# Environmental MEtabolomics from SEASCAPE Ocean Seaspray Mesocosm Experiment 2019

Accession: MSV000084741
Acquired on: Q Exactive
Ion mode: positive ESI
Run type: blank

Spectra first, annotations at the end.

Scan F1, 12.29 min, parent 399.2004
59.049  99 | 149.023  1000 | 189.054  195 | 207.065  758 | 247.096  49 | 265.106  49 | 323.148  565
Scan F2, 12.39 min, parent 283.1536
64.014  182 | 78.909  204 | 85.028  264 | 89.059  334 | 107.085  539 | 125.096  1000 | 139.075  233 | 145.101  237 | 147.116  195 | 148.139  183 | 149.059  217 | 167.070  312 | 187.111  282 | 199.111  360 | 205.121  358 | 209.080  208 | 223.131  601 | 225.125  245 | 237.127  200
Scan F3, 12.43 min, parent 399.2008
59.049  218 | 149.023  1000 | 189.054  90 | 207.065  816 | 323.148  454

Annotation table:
F1 (399.2004): Ion C20H31O8+, likely [M+H]+ of C20H30O8; structure open. Class: Benzene and substituted derivatives.
Candidates for C20H30O8 [M+H]+, with the chance of each: bis[2-(2-hydroxypropoxy)propyl] benzene-1,4-dicarboxylate, CC(O)COC(C)COC(=O)c1ccc(C(=O)OCC(C)OCC(C)O)cc1: 21%; CC(O)COCC(C)OC(=O)c1ccc(C(=O)OC(C)COCC(C)O)cc1: 8%; bis[3-(3-hydroxypropoxy)propyl] benzene-1,4-dicarboxylate, O=C(OCCCOCCCO)c1ccc(C(=O)OCCCOCCCO)cc1: 6%; bis[3-(3-hydroxypropoxy)propyl] benzene-1,3-dicarboxylate, O=C(OCCCOCCCO)c1cccc(C(=O)OCCCOCCCO)c1: 5%; none of these: 60%
Peaks: 59.049 C3H7O+; 149.023 C8H5O3+; 189.054 C11H9O3+; 207.065 C11H11O4+; 265.106 C14H17O5+; 323.148 C17H23O6+ (C3H8O2 lost)
F2 (283.1536): Ion C15H23O5+, likely [M+H]+ of C15H22O5; structure open. Class: Prenol lipids. (p = 0.91).
Candidates for C15H22O5 [M+H]+, with the chance of each: artemisinin, CC1CCC2C(C)C(=O)OC3OC4(C)CCC1C32OO4: 48%; CC(C=CC1(O)C2(C)COC1(C)CC(O)C2)=CC(=O)O: 4%; Artemisinin G, CC(=O)OC1OC(=O)C(C)C2CCC(C)C3CCOC132: 4%; CC(=O)OC1CC(=O)C(=O)C(C)=CC(C)(C)C(C)(O)C1: 4%; none of these: 40%
Peaks: 85.028 C4H5O2+; 89.059 C4H9O2+; 107.085 C8H11+; 125.096 C8H13O+; 139.075 C8H11O2+; 145.101 C11H13+; 147.116 C11H15+; 149.059 C9H9O2+; 167.070 C9H11O3+; 187.111 C13H15O+ (C2H8O4 lost); 199.111 C14H15O+ (CH8O4 lost); 205.121 C13H17O2+ (C2H6O3 lost); 209.080 C11H13O4+ (C4H10O lost)
F3 (399.2008): Ion C20H31O8+, likely [M+H]+ of C20H30O8; structure open. Class: Benzene and substituted derivatives. (p = 0.93).
Candidates for C20H30O8 [M+H]+, with the chance of each: bis[2-(2-hydroxypropoxy)propyl] benzene-1,4-dicarboxylate, CC(O)COC(C)COC(=O)c1ccc(C(=O)OCC(C)OCC(C)O)cc1: 21%; CC(O)COCC(C)OC(=O)c1ccc(C(=O)OC(C)COCC(C)O)cc1: 8%; bis[3-(3-hydroxypropoxy)propyl] benzene-1,4-dicarboxylate, O=C(OCCCOCCCO)c1ccc(C(=O)OCCCOCCCO)cc1: 6%; bis[3-(3-hydroxypropoxy)propyl] benzene-1,3-dicarboxylate, O=C(OCCCOCCCO)c1cccc(C(=O)OCCCOCCCO)c1: 5%; none of these: 60%
Peaks: 59.049 C3H7O+; 149.023 C8H5O3+; 189.054 C11H9O3+; 207.065 C11H11O4+; 323.148 C17H23O6+ (C3H8O2 lost)
